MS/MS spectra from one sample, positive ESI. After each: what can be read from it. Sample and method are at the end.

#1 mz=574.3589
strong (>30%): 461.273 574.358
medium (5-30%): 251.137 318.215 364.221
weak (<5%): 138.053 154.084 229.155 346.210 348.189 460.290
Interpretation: Ion C28H49N5NaO6+, likely [M+Na]+ of C28H49N5O6; structure open. Estimated probability 0.95. RT 3.1 min.
Ranked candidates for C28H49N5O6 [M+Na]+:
- CCC(C)C(N)C(=O)N1CCCC1C(=O)NC(C(=O)N1CCCC1C(=O)NC(C(=O)O)C(C)CC)C(C)CC (in silico) (0.14)
- CC(C)CC(N)C(=O)N1CCCC1C(=O)NC(CC(C)C)C(=O)N1CCCC1C(=O)NC(CC(C)C)C(=O)O (0.07)
- none of these (0.79)

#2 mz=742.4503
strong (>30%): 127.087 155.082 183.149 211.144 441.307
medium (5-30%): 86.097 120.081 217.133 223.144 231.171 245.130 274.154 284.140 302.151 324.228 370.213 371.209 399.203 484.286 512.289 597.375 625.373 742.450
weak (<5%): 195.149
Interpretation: Main product ions: 211.144 C11H19N2O2+, 183.149 C10H19N2O+. Ion C38H60N7O8+, likely [M+H]+ of C38H59N7O8; structure open. Estimated probability 0.96. RT 3.3 min.
Ranked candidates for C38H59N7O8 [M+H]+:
- CCC(C)C(NC(=O)C(NC(=O)C1CCCN1C(=O)C(Cc1ccccc1)NC(=O)C1CCCN1C(=O)CN)C(C)CC)C(=O)NC(C(=O)O)C(C)C (0.48)
- CCC(C)C(NC(=O)C1CCCN1C(=O)C(Cc1ccccc1)NC(=O)C1CCCN1C(=O)CN)C(=O)NC(CC(C)C)C(=O)NC(C(=O)O)C(C)C (0.12)
- none of these (0.40)

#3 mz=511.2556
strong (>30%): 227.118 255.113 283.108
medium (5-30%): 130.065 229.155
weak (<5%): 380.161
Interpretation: Ion C27H35N4O6+, likely [M+H]+ of C27H34N4O6; structure open. Estimated probability 0.95. RT 3.5 min.

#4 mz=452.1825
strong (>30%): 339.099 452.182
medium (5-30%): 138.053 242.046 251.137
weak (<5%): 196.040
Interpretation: Ion C19H31N3NaO6S+, likely [M+Na]+ of C19H31N3O6S; structure open. Class: Carboxylic acids and derivatives. Estimated probability 0.96. RT 3.2 min.

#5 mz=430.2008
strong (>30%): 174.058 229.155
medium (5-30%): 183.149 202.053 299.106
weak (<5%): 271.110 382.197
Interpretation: Fragment formulas: 229.155 C11H21N2O3+, 174.058 C7H12NO2S+. Ion C19H32N3O6S+, likely [M+H]+ of C19H31N3O6S; structure open. Estimated probability 0.92. RT 3.2 min.

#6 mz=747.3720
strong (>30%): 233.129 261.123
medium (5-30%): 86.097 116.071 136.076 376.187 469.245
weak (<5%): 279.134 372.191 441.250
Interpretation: Fragment formulas: 376.187 C19H26N3O5+, 261.123 C14H17N2O3+, 233.129 C13H17N2O2+, 136.076 C8H10NO+, 116.071 C5H10NO2+, 86.097 C5H12N+. Ion C39H51N6O9+, likely [M+H]+ of C39H50N6O9; structure open. Estimated probability 0.97. RT 3.3 min.
Ranked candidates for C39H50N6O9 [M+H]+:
- CC(C)CC(NC(=O)C(Cc1ccccc1)NC(=O)C1CCC(=O)N1)C(=O)N1CCCC1C(=O)NC(Cc1ccc(O)cc1)C(=O)N1CCCC1C(=O)O (in silico) (0.18)
- none of these (0.82)

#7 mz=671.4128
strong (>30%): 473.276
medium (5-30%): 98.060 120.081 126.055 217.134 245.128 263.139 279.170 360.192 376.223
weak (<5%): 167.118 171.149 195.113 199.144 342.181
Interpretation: Ion C35H55N6O7+, likely [M+H]+ of C35H54N6O7; structure open. Class: Polypeptides. Estimated probability 1.00. RT 3.1 min.
Ranked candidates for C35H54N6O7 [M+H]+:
- CC(C)CC(NC(=O)C(Cc1ccccc1)NC(=O)C1CCCN1C(=O)C1CCCN1C(=O)C(NC(=O)C(N)C(C)C)C(C)C)C(=O)O (0.47)
- CCC(C)C(NC(=O)C(Cc1ccccc1)NC(=O)C1CCCN1C(=O)C1CCCN1C(=O)C(NC(=O)C(N)C(C)C)C(C)C)C(=O)O (in silico) (0.03)
- none of these (0.50)

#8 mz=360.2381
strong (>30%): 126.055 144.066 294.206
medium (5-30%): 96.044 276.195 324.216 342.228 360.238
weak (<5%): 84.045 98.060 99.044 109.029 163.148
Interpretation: The ion is C18H34NO6+. Estimated probability 1.00. RT 3.4 min.

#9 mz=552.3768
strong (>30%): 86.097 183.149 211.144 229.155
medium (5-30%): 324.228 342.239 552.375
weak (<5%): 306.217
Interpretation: Ion C28H50N5O6+, likely [M+H]+ of C28H49N5O6; structure open. Estimated probability 1.00. RT 3.2 min.
Ranked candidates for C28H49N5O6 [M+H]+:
- CC(C)CC(N)C(=O)N1CCCC1C(=O)NC(CC(C)C)C(=O)N1CCCC1C(=O)NC(CC(C)C)C(=O)O (0.33)
- CCC(C)C(N)C(=O)N1CCCC1C(=O)NC(C(=O)N1CCCC1C(=O)NC(C(=O)O)C(C)CC)C(C)CC (in silico) (0.10)
- none of these (0.57)

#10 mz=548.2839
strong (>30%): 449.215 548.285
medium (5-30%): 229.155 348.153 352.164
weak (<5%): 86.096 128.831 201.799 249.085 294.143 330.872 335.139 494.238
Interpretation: Unassigned. RT 3.2 min.

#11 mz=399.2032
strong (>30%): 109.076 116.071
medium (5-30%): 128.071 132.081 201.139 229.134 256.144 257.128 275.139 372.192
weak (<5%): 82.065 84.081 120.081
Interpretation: Ion C21H27N4O4+, likely [M+H]+ of C21H26N4O4; structure open. Estimated probability 0.99. RT 3.3 min.
Ranked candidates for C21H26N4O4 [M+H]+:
- N#CCN1CCCC1C(=O)NC(Cc1ccccc1)C(=O)N1CCCC1C(=O)O (in silico) (0.17)
- none of these (0.83)

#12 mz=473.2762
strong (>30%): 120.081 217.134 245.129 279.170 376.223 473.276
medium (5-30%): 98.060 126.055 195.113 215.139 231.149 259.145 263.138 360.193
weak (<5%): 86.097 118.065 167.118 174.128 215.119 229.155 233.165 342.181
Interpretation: Peaks explained: 376.223 C20H30N3O4+, 279.170 C15H23N2O3+, 217.134 C13H17N2O+, 120.081 C8H10N+. Ion C25H37N4O5+, likely [M+H]+ of C25H36N4O5; structure open. Class: Polypeptides. Estimated probability 0.97. RT 3.2 min.
Ranked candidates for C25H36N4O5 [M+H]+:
- CCC(C)C(NC(=O)C(Cc1ccccc1)NC(=O)C1CCCN1C(=O)C1CCCN1)C(=O)O (in silico) (0.06)
- CC(C)CC(NC(=O)C(Cc1ccccc1)NC(=O)C1CCCN1C(=O)C1CCCN1)C(=O)O (in silico) (0.05)
- none of these (0.89)

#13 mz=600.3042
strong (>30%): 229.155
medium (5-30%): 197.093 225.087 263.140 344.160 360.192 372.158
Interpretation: No confident match or formula. RT 3.4 min.

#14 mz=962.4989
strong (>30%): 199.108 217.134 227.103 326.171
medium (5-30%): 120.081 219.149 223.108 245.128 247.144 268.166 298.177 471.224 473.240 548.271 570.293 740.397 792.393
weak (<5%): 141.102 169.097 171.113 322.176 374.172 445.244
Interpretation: Main product ions: 326.171 C15H24N3O5+, 227.103 C10H15N2O4+. Ion C48H68N9O12+, likely [M+H]+ of C48H67N9O12; structure open. Class: Carboxylic acids and derivatives. Estimated probability 0.93. RT 3.2 min.
Ranked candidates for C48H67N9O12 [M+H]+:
- CC(NC(=O)C(N)C(C)C)C(=O)N1CCCC1C(=O)NC(Cc1ccccc1)C(=O)N1CCCC1C(=O)NC(CCC(=O)O)C(=O)NC(C(=O)NC(Cc1ccccc1)C(=O)NCC(=O)O)C(C)C (in silico) (0.11)
- none of these (0.89)

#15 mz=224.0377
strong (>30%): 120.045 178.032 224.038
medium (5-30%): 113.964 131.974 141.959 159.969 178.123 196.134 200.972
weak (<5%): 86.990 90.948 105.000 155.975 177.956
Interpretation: [M+H]+ of C10H9NO3S: Dihydroaeruginoic acid, O=C(O)C1CSC(c2ccccc2O)=N1. Class: Carboxylic acids and derivatives. Estimated probability 0.91. RT 3.4 min.
Ranked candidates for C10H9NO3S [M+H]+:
- Dihydroaeruginoic acid, O=C(O)C1CSC(c2ccccc2O)=N1 (0.91)
- none of these (0.09)

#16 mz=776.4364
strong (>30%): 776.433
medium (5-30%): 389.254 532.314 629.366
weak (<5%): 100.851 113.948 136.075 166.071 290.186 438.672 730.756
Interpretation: Unknown. RT 3.1 min.

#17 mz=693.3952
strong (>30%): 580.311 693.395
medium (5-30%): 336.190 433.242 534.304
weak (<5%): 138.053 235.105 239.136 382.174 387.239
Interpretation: Ion C35H54N6NaO7+, likely [M+Na]+ of C35H54N6O7; structure open. Estimated probability 0.99. RT 3.1 min.
Ranked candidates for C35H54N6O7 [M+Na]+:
- CC(C)CC(NC(=O)C(Cc1ccccc1)NC(=O)C1CCCN1C(=O)C1CCCN1C(=O)C(NC(=O)C(N)C(C)C)C(C)C)C(=O)O (0.45)
- CCC(C)C(NC(=O)C(Cc1ccccc1)NC(=O)C1CCCN1C(=O)C1CCCN1C(=O)C(NC(=O)C(N)C(C)C)C(C)C)C(=O)O (in silico) (0.05)
- none of these (0.50)

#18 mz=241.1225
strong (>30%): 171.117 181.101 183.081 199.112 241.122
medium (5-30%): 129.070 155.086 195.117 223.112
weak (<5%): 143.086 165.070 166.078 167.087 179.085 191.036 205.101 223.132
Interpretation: The ion is C16H17O2+. Estimated probability 1.00. RT 3.5 min.

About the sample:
Organisms in the study include: Pseudomonas, Bacillus
Instrument: Q Exactive
Study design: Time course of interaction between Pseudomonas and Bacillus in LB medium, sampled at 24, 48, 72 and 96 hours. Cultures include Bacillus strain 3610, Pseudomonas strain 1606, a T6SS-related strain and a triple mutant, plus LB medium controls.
Medium: LB
Time: 96 hours
Dataset: Pseud Bac timecourse
